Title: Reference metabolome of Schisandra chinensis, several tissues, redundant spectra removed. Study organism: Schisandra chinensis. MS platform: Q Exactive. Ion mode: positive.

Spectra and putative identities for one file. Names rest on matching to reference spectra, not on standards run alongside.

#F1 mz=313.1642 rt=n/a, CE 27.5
{"mass": [67.0550, 69.0343, 81.0342, 81.0706, 85.0290, 91.0548, 95.0861, 97.0288, 107.0859, 109.1015, 121.1013, 123.1171, 127.0391, 137.0598, 151.0754, 151.1117, 169.1224, 189.0912], "rel": [118, 106, 69, 342, 70, 42, 47, 88, 72, 999, 51, 681, 45, 57, 87, 92, 194, 57], "ann": ["C5H7+", "C4H5O+", "C5H5O+", "C6H9+", "C4H5O2+", "C7H7+", "C7H11+", "C5H5O2+", "C8H11+", "C8H13+", "C9H13+", "C9H15+", "C6H7O3+", "C8H9O2+", "C9H11O2+", "C10H15O+", "C10H17O2+", ""]}
Identity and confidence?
Ion formula C16H25O6+; adduct and structure open. (p = 1.00)

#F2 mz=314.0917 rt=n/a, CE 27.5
{"mass": [69.0343, 89.0603, 97.0290, 108.0812, 136.0619, 143.0163, 152.0708, 164.0568, 177.0096, 178.0725, 179.0371, 219.0202, 296.0812, 314.0906], "rel": [21, 20, 500, 39, 999, 26, 24, 76, 21, 34, 26, 49, 35, 87], "ann": ["C4H5O+", "", "C5H5O2+", "", "C5H6N5+ protonated adenine", "C6H7O2S+", "C8H10NO2+", "C6H6N5O+", "", "C7H8N5O+", "", "", "", "C11H16N5O4S+ precursor"]}
Annotation?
[M+H]+, C11H15N5O4S, CS(=O)CC1OC(n2cnc3c(N)ncnc32)C(O)C1O, 5'-Deoxy-5'-(methylsulfinyl)adenosine [level 2]. Belongs to Nucleosides, nucleotides, and analogues > 5'-deoxyribonucleosides.

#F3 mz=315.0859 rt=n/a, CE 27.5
{"mass": [168.0570, 180.0570, 183.0440, 196.0519, 211.0391, 225.0545, 226.0625, 227.0338, 236.0471, 239.0338, 254.0573, 255.0617, 257.0444, 271.0598, 282.0522, 285.0397, 300.0627, 315.0862], "rel": [41, 30, 36, 35, 87, 36, 182, 29, 51, 110, 523, 34, 382, 80, 160, 78, 454, 999], "ann": ["", "", "C12H7O2+", "", "C13H7O3+", "C14H9O3+ (C3H6O3 lost)", "C14H10O3+•", "C13H7O4+ (C4H8O2 lost)", "", "", "C15H10O4+•", "", "C14H9O5+ (C3H6O lost)", "C15H11O5+ (C2H4O lost)", "C16H10O5+•", "C15H9O6+ (C2H6 lost)", "C16H12O6+•", "C17H15O6+ precursor"]}
Which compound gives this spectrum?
C17H15O6+; most likely C17H14O6 as [M+H]+. No structure assigned. (p = 1.00)

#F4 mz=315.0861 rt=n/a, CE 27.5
{"mass": [168.0568, 180.0574, 183.0438, 198.0676, 211.0390, 225.0545, 226.0623, 236.0468, 239.0337, 254.0573, 255.0613, 257.0444, 271.0601, 282.0520, 285.0394, 300.0627, 301.0664, 315.0860], "rel": [45, 32, 39, 32, 93, 37, 168, 56, 107, 522, 42, 387, 80, 158, 75, 457, 32, 999], "ann": ["", "", "C12H7O2+", "", "C13H7O3+", "C14H9O3+ (C3H6O3 lost)", "C14H10O3+•", "C15H8O3+•", "", "C15H10O4+•", "", "C14H9O5+ (C3H6O lost)", "C15H11O5+ (C2H4O lost)", "C16H10O5+•", "C15H9O6+ (C2H6 lost)", "C16H12O6+•", "", "C17H15O6+ precursor"]}
Best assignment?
C17H15O6+; most likely C17H14O6 as [M+H]+. No structure assigned. (p = 1.00)

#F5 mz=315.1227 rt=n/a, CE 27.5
{"mass": [131.0494, 146.0364, 161.0599, 165.0701, 167.0856, 191.0703, 195.0806, 222.0678, 223.0756, 237.0913, 240.0781, 251.0704, 255.1017, 265.0860, 269.0809, 283.0966, 284.1022, 315.1227], "rel": [138, 156, 428, 118, 100, 88, 255, 99, 273, 116, 173, 97, 379, 92, 92, 999, 124, 599], "ann": ["C9H7O+", "C9H6O2+•", "C10H9O2+", "C13H9+", "C13H11+", "C11H11O3+", "C14H11O+", "", "C15H11O2+ (C3H8O3 lost)", "C16H13O2+ (C2H6O3 lost)", "C15H12O3+•", "C16H11O3+ (C2H8O2 lost)", "C16H15O3+ (C2H4O2 lost)", "C17H13O3+ (CH6O2 lost)", "C16H13O4+ (C2H6O lost)", "C17H15O4+ (CH4O lost)", "", "C18H19O5+ precursor"]}
Annotation?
Ion formula C18H19O5+; adduct and structure open. (p = 1.00)

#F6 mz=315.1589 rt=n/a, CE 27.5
{"mass": [67.0551, 79.0549, 81.0706, 91.0548, 95.0497, 95.0861, 105.0703, 107.0860, 109.0652, 129.0700, 131.0857, 143.0857, 145.1011, 155.0855, 157.1013, 173.0963, 241.1586, 315.1591], "rel": [291, 169, 338, 252, 253, 250, 410, 177, 574, 185, 812, 222, 212, 963, 162, 264, 660, 999], "ann": ["C5H7+", "C6H7+", "C6H9+", "C7H7+", "C6H7O+", "C7H11+", "C8H9+", "C8H11+", "C7H9O+", "C10H9+", "C10H11+", "C11H11+", "C11H13+", "C12H11+", "C12H13+", "C12H13O+", "C17H21O+ (C2H2O3 lost)", "C19H23O4+ precursor"]}
Best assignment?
Ion formula C19H23O4+; adduct and structure open. (p = 1.00)

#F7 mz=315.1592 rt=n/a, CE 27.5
{"mass": [67.0551, 79.0550, 81.0706, 91.0549, 95.0497, 95.0862, 105.0704, 107.0860, 109.0653, 129.0701, 131.0858, 143.0861, 145.1011, 155.0856, 157.1016, 173.0963, 241.1589, 315.1585], "rel": [280, 185, 327, 300, 283, 263, 427, 228, 495, 156, 641, 151, 270, 853, 176, 215, 588, 999], "ann": ["C5H7+", "C6H7+", "C6H9+", "C7H7+", "C6H7O+", "C7H11+", "C8H9+", "C8H11+", "C7H9O+", "C10H9+", "C10H11+", "C11H11+", "C11H13+", "C12H11+", "C12H13+", "C12H13O+", "C17H21O+ (C2H2O3 lost)", "C19H23O4+ precursor"]}
Annotation?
Ion formula C19H23O4+; adduct and structure open. (p = 1.00)

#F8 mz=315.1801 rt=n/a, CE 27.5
{"mass": [67.0549, 69.0342, 69.0707, 79.0548, 81.0705, 85.0290, 91.0548, 93.0705, 95.0860, 105.0703, 107.0859, 119.0858, 123.1169, 135.1170, 137.1325, 163.0754, 165.1277, 191.0707], "rel": [175, 169, 203, 133, 999, 231, 139, 367, 323, 213, 317, 118, 131, 174, 110, 364, 110, 123], "ann": ["C5H7+", "C4H5O+", "C5H9+", "C6H7+", "C6H9+", "C4H5O2+", "C7H7+", "C7H9+", "C7H11+", "C8H9+", "C8H11+", "C9H11+", "C9H15+", "C10H15+", "C10H17+", "C10H11O2+", "C11H17O+", ""]}
Annotation?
Ion formula C16H27O6+; adduct and structure open. (p = 0.93)

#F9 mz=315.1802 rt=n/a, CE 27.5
{"mass": [55.0550, 67.0550, 69.0343, 69.0707, 79.0549, 81.0705, 85.0291, 91.0550, 93.0705, 95.0861, 97.0292, 105.0706, 107.0860, 109.1018, 135.1167, 137.0596, 137.1327, 297.1694], "rel": [37, 111, 54, 126, 134, 999, 102, 73, 148, 245, 42, 52, 115, 47, 137, 44, 147, 41], "ann": ["", "C5H7+", "C4H5O+", "C5H9+", "C6H7+", "C6H9+", "C4H5O2+", "C7H7+", "C7H9+", "C7H11+", "C5H5O2+", "C8H9+", "C8H11+", "C8H13+", "C10H15+", "C8H9O2+", "C10H17+", "C16H25O5+ (H2O lost)"]}
Identity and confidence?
Ion formula C16H27O6+; adduct and structure open. (p = 0.93)

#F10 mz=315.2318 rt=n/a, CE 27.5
{"mass": [67.0550, 81.0706, 91.0548, 93.0704, 95.0861, 105.0704, 107.0859, 109.1015, 119.0858, 121.1014, 131.0855, 133.1011, 145.1011, 173.1325, 175.1482, 279.2112, 297.2203, 315.2317], "rel": [119, 242, 131, 277, 503, 217, 169, 142, 191, 276, 132, 127, 131, 140, 130, 135, 176, 999], "ann": ["C5H7+", "C6H9+", "C7H7+", "C7H9+", "C7H11+", "C8H9+", "C8H11+", "C8H13+", "C9H11+", "C9H13+", "C10H11+", "C10H13+", "C11H13+", "C13H17+", "C13H19+", "C21H27+ (2 H2O lost)", "", "C21H31O2+ precursor"]}
Annotation?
Ion formula C21H31O2+; adduct and structure open. Class: Steroids and steroid derivatives. (p = 1.00)

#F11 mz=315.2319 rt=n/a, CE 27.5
{"mass": [67.0551, 79.0549, 81.0706, 93.0704, 95.0860, 97.0653, 105.0703, 107.0859, 109.0652, 119.0859, 133.1013, 135.1169, 161.0962, 161.1325, 173.0962, 175.1118, 297.2211, 315.2319], "rel": [88, 95, 115, 152, 161, 147, 115, 126, 67, 96, 75, 482, 99, 147, 113, 94, 216, 999], "ann": ["C5H7+", "C6H7+", "C6H9+", "C7H9+", "C7H11+", "C6H9O+", "C8H9+", "C8H11+", "C7H9O+", "C9H11+", "C10H13+", "C10H15+", "C11H13O+", "C12H17+", "C12H13O+", "C12H15O+", "C21H29O+ (H2O lost)", "C21H31O2+ precursor"]}
Which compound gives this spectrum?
Ion formula C21H31O2+; adduct and structure open. Class: Steroids and steroid derivatives. (p = 1.00).
Possible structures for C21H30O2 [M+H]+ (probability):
20-Hydroxypregna-4,6-dien-3-one, CC(O)C1CCC2C3C=CC4=CC(=O)CCC4(C)C3CCC12C (0.37)
CCC1CCC2C3C=CC4=CC(=O)CCC4(C)C3C(O)CC12C (0.03)
not listed (0.60)

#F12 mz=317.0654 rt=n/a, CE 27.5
{"mass": [81.0705, 85.0290, 92.0262, 153.0182, 228.0415, 229.0494, 241.0494, 245.0443, 257.0444, 259.0600, 273.0393, 274.0473, 285.0397, 287.0552, 302.0425, 302.0781, 303.0861, 317.0659], "rel": [65, 44, 36, 190, 48, 83, 54, 50, 50, 78, 43, 80, 78, 54, 249, 73, 38, 999], "ann": ["", "C4H5O2+", "C6H4O+•", "C7H5O4+", "C13H8O4+•", "C13H9O4+ (C3H4O3 lost)", "C14H9O4+ (C2H4O3 lost)", "C13H9O5+ (C3H4O2 lost)", "C14H9O5+ (C2H4O2 lost)", "C14H11O5+ (C2H2O2 lost)", "C14H9O6+ (C2H4O lost)", "C14H10O6+•", "C15H9O6+ (CH4O lost)", "C15H11O6+ (CH2O lost)", "C15H10O7+•", "", "", "C16H13O7+ precursor"]}
Which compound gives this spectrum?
Ion formula C16H13O7+; adduct and structure open. Class: Flavonoids. (p = 1.00)

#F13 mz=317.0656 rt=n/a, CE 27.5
{"mass": [92.0263, 93.0341, 121.0287, 139.0392, 153.0183, 201.0547, 203.0339, 217.0495, 228.0415, 229.0495, 245.0444, 246.0521, 257.0444, 273.0389, 274.0472, 285.0391, 302.0420, 317.0654], "rel": [43, 33, 27, 22, 204, 19, 20, 41, 41, 87, 50, 44, 51, 42, 81, 95, 227, 999], "ann": ["C6H4O+•", "C6H5O+", "C7H5O2+", "C7H7O3+", "C7H5O4+", "C12H9O3+", "C11H7O4+", "C12H9O4+", "C13H8O4+•", "C13H9O4+ (C3H4O3 lost)", "C13H9O5+ (C3H4O2 lost)", "C13H10O5+•", "C14H9O5+ (C2H4O2 lost)", "C14H9O6+ (C2H4O lost)", "C14H10O6+•", "C15H9O6+ (CH4O lost)", "C15H10O7+•", "C16H13O7+ precursor"]}
What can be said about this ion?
Ion formula C16H13O7+; adduct and structure open. Class: Flavonoids. (p = 1.00)

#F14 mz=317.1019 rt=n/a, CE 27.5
{"mass": [185.0598, 195.0441, 198.0311, 199.0390, 213.0546, 215.0337, 216.0418, 231.0651, 241.0496, 242.0548, 244.0366, 256.0730, 259.0602, 269.0445, 284.0679, 287.0550, 302.0783, 317.1018], "rel": [56, 84, 43, 40, 130, 33, 45, 35, 413, 38, 109, 287, 433, 98, 78, 403, 563, 999], "ann": ["C12H9O2+", "C13H7O2+", "", "C12H7O3+", "C13H9O3+", "C12H7O4+", "", "C13H11O4+ (C4H6O2 lost)", "C14H9O4+ (C3H8O2 lost)", "", "C13H8O5+•", "C15H12O4+•", "C14H11O5+ (C3H6O lost)", "C15H9O5+ (C2H8O lost)", "C16H12O5+•", "C15H11O6+ (C2H6 lost)", "C16H14O6+•", "C17H17O6+ precursor"]}
Annotation?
C17H17O6+; most likely C17H16O6 as [M+H]+. No structure assigned. (p = 0.99).
Possible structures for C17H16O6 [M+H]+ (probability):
1,5,6,7-tetramethoxyxanthone, COc1cc2c(=O)c3c(OC)cccc3oc2c(OC)c1OC (0.06)
1,2,3,5-tetramethoxyxanthen-9-one, COc1cc2oc3c(OC)cccc3c(=O)c2c(OC)c1OC (0.03)
1,2,3,7-Tetramethoxyxanthone, COc1ccc2oc3cc(OC)c(OC)c(OC)c3c(=O)c2c1 (0.03)
not listed (0.88)

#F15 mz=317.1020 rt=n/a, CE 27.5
{"mass": [107.0496, 108.0529, 151.0390, 193.0497, 211.0601, 299.0912, 317.1021], "rel": [999, 24, 60, 79, 124, 23, 35], "ann": ["C7H7O+", "", "C8H7O3+", "C10H9O4+", "C10H11O5+", "", "C17H17O6+ precursor"]}
Identity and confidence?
C17H17O6+; most likely C17H16O6 as [M+H]+. No structure assigned. (p = 0.93)

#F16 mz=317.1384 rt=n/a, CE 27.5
{"mass": [91.0549, 119.0494, 121.0650, 123.0445, 129.0702, 137.0598, 147.0443, 149.0599, 151.0755, 157.0650, 165.0700, 175.0755, 221.0603, 239.0702, 253.0863, 271.0966, 273.1122, 299.1277], "rel": [273, 171, 117, 143, 198, 999, 202, 246, 619, 131, 151, 362, 107, 117, 107, 316, 123, 143], "ann": ["C7H7+", "C8H7O+", "", "C7H7O2+", "C10H9+", "C8H9O2+", "C9H7O2+", "C9H9O2+", "C9H11O2+", "C11H9O+", "C13H9+", "C11H11O2+", "C15H9O2+ (C3H12O3 lost)", "C15H11O3+ (C3H10O2 lost)", "C16H13O3+ (C2H8O2 lost)", "C16H15O4+ (C2H6O lost)", "C16H17O4+ (C2H4O lost)", "C18H19O4+ (H2O lost)"]}
What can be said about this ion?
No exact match. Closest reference: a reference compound, CC(=O)OC1CCC(C)C2(C)C(OC(C)=O)c3c(C)coc3C(=O)C12 ([M+H-H2O]+ 331.1540), shifted by -14.0157 (-CH2). Ion formula C18H21O5+. The formula is firmer than the structure.

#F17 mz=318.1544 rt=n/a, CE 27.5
{"mass": [61.0293, 69.0343, 85.0291, 96.0449, 96.0814, 97.0290, 97.0528, 110.0604, 110.0968, 121.0650, 126.0915, 138.0914, 156.1020, 157.1057, 318.1557], "rel": [20, 39, 93, 34, 22, 32, 21, 74, 35, 33, 85, 212, 999, 24, 24], "ann": ["", "", "C4H5O2+", "", "", "", "", "C6H8NO+", "", "", "C7H12NO+", "C8H12NO+", "C8H14NO2+", "", "C14H24NO7+ precursor"]}
Which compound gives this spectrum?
C14H24NO7+; most likely C14H23NO7 as [M+H]+. No structure assigned. (p = 0.98)

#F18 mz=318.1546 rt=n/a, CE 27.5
{"mass": [57.0344, 61.0294, 69.0343, 70.0660, 81.0341, 85.0291, 91.0395, 97.0289, 103.0546, 109.0288, 121.0651, 127.0391, 145.0496, 163.0607, 187.0752, 205.0865, 229.0865, 287.0548], "rel": [83, 150, 192, 355, 87, 999, 78, 224, 53, 101, 877, 200, 356, 80, 166, 99, 48, 49], "ann": ["C3H5O+", "C2H5O2+", "C4H5O+", "", "C5H5O+", "C4H5O2+", "C3H7O3+", "C5H5O2+", "C8H7+", "C6H5O2+", "C8H9O+", "C6H7O3+", "C6H9O4+", "C6H11O5+", "C12H11O2+", "C12H13O3+", "C14H13O3+ (H11NO4 lost)", ""]}
Annotation?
Ion formula C14H24NO7+; adduct and structure open. Class: Organooxygen compounds. (p = 1.00)

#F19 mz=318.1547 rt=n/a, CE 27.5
{"mass": [57.0344, 61.0292, 69.0343, 81.0342, 85.0291, 91.0396, 97.0290, 99.0446, 109.0288, 121.0650, 127.0390, 145.0496, 163.0604, 180.0868, 187.0757, 205.0855, 229.0863, 247.0965], "rel": [69, 101, 193, 57, 999, 75, 226, 45, 63, 810, 247, 383, 85, 43, 187, 117, 65, 68], "ann": ["C3H5O+", "C2H5O2+", "C4H5O+", "C5H5O+", "C4H5O2+", "C3H7O3+", "C5H5O2+", "C5H7O2+", "C6H5O2+", "C8H9O+", "C6H7O3+", "C6H9O4+", "C6H11O5+", "", "C12H11O2+", "C12H13O3+", "C14H13O3+ (H11NO4 lost)", "C14H15O4+ (H9NO3 lost)"]}
Best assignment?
[M+NH4]+ of Salidroside (C14H20O7); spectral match. OCC1OC(OCCc2ccc(O)cc2)C(O)C(O)C1O Ambiguous: 2-[4-(2-hydroxyethyl)phenoxy]-6-(hydroxymethyl)oxane-3,4,5-triol (OCCc1ccc(OC2OC(CO)C(O)C(O)C2O)cc1) fits too. Compound class: Organooxygen compounds.

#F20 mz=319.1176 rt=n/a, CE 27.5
{"mass": [69.0705, 85.0288, 91.0549, 95.0496, 121.0654, 137.0596, 149.0599, 151.0391, 153.0182, 153.0697, 177.0547, 181.0643, 213.0900, 241.0852, 245.0445, 259.1075, 273.1115, 301.1162], "rel": [36, 40, 36, 33, 48, 73, 743, 821, 111, 82, 999, 97, 55, 65, 44, 33, 155, 137], "ann": ["", "C4H5O2+", "", "", "C8H9O+", "C8H9O2+", "C9H9O2+", "C8H7O3+", "C7H5O4+", "C12H9+", "C10H9O3+", "C13H9O+", "", "", "C13H9O5+ (C4H10O lost)", "", "", ""]}
Which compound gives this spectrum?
C17H19O6+; most likely C17H18O6 as [M+H]+. No structure assigned. (p = 0.96).
Possible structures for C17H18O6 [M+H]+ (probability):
COc1cc(C(=O)C(CO)c2ccc(O)c(OC)c2)ccc1O (0.41)
Erone, COc1cc(C(=O)C(CO)Oc2ccccc2OC)ccc1O (0.18)
COc1ccc(C(=O)C(O)Cc2ccc(O)c(OC)c2)c(O)c1 (0.07)
COc1ccc(O)c(C(=O)C(CO)c2ccc(OC)c(O)c2)c1 (0.04)
not listed (0.30)
